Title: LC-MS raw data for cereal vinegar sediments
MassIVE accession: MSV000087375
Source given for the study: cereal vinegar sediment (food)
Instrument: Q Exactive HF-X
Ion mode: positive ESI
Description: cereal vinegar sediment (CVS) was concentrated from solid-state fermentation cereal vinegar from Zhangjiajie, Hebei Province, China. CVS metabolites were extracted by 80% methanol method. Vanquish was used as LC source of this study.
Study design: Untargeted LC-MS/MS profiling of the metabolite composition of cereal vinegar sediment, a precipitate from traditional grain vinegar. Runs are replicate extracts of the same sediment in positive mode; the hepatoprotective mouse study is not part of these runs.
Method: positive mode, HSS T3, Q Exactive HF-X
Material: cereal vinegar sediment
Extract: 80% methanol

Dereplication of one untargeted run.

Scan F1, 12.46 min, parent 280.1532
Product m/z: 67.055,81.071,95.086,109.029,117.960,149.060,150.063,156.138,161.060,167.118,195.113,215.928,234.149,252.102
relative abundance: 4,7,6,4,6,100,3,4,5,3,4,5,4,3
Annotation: Composition C15H22NO4+; not identified further.

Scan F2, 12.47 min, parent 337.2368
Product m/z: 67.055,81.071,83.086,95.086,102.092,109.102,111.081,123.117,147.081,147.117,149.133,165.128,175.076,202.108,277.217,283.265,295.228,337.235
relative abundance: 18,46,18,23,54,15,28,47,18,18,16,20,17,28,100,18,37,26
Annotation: Composition C20H33O4+; not identified further.

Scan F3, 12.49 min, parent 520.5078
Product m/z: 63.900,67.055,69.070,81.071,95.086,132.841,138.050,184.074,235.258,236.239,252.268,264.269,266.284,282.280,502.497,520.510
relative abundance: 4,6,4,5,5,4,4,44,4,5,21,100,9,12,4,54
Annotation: Level 4: C34H66NO2+.

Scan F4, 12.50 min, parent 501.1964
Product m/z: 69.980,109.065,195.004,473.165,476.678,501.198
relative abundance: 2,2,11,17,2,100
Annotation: Unassigned.

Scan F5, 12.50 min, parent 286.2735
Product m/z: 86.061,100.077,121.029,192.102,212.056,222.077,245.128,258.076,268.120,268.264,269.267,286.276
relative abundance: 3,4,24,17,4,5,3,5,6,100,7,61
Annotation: Main product ions: 268.264 C17H34NO+, 100.077 C5H10NO+. Likely formula C17H35NO2 ([M+H]+, ion C17H36NO2+).

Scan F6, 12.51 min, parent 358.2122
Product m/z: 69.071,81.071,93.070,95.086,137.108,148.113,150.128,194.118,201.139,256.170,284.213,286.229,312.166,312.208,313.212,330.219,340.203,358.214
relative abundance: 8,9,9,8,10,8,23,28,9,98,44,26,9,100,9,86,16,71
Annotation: Assigned ions: 330.219 C19H28N3O2+, 312.208 C19H26N3O+, 256.170 C17H22NO+. Formula C20H27N3O3 ([M+H]+), rings plus double bonds: 9. No structure assigned.

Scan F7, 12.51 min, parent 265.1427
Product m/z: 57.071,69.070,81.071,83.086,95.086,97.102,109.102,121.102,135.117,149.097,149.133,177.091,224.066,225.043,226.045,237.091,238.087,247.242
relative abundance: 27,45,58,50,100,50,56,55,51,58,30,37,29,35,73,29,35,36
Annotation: Composition C15H21O4+; not identified further.

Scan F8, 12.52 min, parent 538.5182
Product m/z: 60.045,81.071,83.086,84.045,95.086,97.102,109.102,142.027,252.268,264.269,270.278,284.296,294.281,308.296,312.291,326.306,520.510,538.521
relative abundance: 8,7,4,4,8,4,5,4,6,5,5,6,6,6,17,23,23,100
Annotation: Composition C34H68NO3+; not identified further.

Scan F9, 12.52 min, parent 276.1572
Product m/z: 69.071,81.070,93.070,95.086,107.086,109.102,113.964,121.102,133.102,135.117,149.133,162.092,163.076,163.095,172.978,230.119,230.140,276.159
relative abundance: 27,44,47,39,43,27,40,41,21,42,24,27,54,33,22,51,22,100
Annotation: Composition C14H23NNaO3+; not identified further. Another ion of the same compound would help confirm this.

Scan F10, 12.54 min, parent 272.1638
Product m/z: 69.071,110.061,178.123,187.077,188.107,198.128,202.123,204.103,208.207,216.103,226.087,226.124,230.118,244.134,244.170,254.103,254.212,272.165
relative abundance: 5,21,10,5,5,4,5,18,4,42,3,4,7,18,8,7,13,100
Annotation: Composition C17H22NO2+; not identified further.

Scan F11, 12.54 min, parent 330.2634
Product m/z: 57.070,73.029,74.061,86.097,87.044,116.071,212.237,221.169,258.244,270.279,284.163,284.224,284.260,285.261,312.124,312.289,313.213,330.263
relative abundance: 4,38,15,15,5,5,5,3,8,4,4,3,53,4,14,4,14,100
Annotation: Likely formula C18H35NO4 ([M+H]+, ion C18H36NO4+). Likely class: Carboxylic acids and derivatives.

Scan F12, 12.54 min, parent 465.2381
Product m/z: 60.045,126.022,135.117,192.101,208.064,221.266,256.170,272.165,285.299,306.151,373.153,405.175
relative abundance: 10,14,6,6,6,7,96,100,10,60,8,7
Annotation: Unknown.

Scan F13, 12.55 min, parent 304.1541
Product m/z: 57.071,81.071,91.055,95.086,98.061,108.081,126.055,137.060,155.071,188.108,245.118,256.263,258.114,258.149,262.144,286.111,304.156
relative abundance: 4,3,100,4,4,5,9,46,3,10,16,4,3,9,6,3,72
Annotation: Peaks explained: 245.118 C15H17O3+, 188.108 C12H14NO+, 137.060 C8H9O2+, 91.055 C7H7+. Composition C17H22NO4+; not identified further.

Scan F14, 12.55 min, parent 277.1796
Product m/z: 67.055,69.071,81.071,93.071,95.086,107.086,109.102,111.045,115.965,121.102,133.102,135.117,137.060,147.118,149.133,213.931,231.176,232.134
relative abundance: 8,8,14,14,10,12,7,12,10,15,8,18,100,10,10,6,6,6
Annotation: Composition C17H25O3+; not identified further.

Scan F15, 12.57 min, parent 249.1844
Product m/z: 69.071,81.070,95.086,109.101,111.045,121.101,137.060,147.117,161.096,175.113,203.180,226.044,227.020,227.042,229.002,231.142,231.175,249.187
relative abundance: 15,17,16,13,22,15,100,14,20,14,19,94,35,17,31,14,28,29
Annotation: Composition C16H25O2+; not identified further.

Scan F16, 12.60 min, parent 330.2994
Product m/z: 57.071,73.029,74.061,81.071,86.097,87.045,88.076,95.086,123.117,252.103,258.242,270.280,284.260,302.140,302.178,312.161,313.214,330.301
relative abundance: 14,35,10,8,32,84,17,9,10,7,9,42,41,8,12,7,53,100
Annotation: Composition C19H40NO3+; not identified further.

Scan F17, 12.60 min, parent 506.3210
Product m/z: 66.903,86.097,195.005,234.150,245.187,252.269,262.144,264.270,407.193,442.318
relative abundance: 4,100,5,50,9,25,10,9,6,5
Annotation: Not annotated.

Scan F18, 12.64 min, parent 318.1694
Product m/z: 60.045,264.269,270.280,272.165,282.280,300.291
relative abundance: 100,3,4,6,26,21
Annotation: Assigned ions: 272.165 C17H22NO2+, 60.045 C2H6NO+. Composition C18H24NO4+; not identified further.

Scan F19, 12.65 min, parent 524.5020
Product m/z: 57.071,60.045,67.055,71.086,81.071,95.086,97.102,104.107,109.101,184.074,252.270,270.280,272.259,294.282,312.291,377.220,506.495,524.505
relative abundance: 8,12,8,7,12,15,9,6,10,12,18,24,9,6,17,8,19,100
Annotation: Formula only (level 4): C33H65NO3, [M+H]+.

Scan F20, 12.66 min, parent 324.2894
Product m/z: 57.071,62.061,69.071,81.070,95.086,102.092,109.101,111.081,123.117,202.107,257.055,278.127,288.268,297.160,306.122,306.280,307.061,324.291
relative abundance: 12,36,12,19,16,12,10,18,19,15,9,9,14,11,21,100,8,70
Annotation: Assigned ions: 306.280 C20H36NO+, 123.117 C9H15+, 81.070 C6H9+, 62.061 C2H8NO+. Composition C20H38NO2+; not identified further.

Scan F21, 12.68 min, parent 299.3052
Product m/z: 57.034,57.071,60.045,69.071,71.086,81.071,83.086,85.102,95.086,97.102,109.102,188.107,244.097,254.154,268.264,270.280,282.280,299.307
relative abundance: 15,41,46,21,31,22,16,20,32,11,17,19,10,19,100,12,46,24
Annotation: Likely formula C18H38N2O ([M+H]+, ion C18H39N2O+).

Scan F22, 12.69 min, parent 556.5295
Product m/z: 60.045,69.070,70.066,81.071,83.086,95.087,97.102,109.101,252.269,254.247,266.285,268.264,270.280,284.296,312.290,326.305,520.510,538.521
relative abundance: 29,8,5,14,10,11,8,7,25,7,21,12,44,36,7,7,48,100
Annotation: Likely formula C34H69NO4 ([M+H]+, ion C34H70NO4+). Likely class: Sphingolipids.

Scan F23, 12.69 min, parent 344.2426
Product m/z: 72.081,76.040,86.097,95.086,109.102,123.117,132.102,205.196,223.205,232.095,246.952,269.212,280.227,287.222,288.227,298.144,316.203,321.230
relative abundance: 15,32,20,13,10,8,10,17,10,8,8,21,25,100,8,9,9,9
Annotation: Likely formula C18H33NO5 ([M+H]+, ion C18H34NO5+). Likely class: Carboxylic acids and derivatives.
Chance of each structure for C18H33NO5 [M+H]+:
  16-(carboxymethylamino)-16-oxohexadecanoic acid, O=C(O)CCCCCCCCCCCCCCC(=O)NCC(=O)O (in silico) (0.10)
  not listed (0.90)

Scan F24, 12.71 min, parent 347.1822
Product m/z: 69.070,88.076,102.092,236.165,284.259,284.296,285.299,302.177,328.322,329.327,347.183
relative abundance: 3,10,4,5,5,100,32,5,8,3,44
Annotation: Unknown.

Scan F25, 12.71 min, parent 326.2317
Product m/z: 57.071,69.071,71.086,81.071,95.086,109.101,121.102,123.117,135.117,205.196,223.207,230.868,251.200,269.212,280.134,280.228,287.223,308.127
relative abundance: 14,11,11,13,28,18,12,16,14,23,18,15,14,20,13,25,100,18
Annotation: Composition C18H32NO4+; not identified further.

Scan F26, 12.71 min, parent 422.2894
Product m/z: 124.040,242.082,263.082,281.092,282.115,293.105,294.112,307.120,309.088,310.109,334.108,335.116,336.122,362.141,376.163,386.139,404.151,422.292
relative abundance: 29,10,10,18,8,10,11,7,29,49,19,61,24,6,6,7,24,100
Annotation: No confident match or formula.

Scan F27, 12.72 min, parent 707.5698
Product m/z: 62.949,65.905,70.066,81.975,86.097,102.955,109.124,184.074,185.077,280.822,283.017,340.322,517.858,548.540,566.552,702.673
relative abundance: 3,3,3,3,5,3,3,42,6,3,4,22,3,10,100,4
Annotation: Fragments: 566.552 C36H72NO3+, 548.540 C36H70NO2+, 340.322 C21H42NO2+, 184.074 C5H15NO4P+. Composition C38H80N2O7P+; not identified further.

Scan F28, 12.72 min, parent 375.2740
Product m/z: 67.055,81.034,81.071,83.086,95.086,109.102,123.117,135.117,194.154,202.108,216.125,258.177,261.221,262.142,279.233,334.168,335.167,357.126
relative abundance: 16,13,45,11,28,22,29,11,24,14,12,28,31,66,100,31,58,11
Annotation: Likely formula C20H38O6 ([M+H]+, ion C20H39O6+).

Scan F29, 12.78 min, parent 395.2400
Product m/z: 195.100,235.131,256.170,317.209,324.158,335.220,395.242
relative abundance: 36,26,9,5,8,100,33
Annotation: Likely formula C20H36O6 ([M+Na]+, ion C20H36NaO6+).
Chance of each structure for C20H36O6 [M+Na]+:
  CCCCCC(O)C(C=CC(O)CCCCCCCC(=O)O)OC(C)=O (in silico) (0.07)
  CCCCCC(OC(C)=O)C(O)C=CC(O)CCCCCCCC(=O)O (in silico) (0.03)
  not listed (0.90)
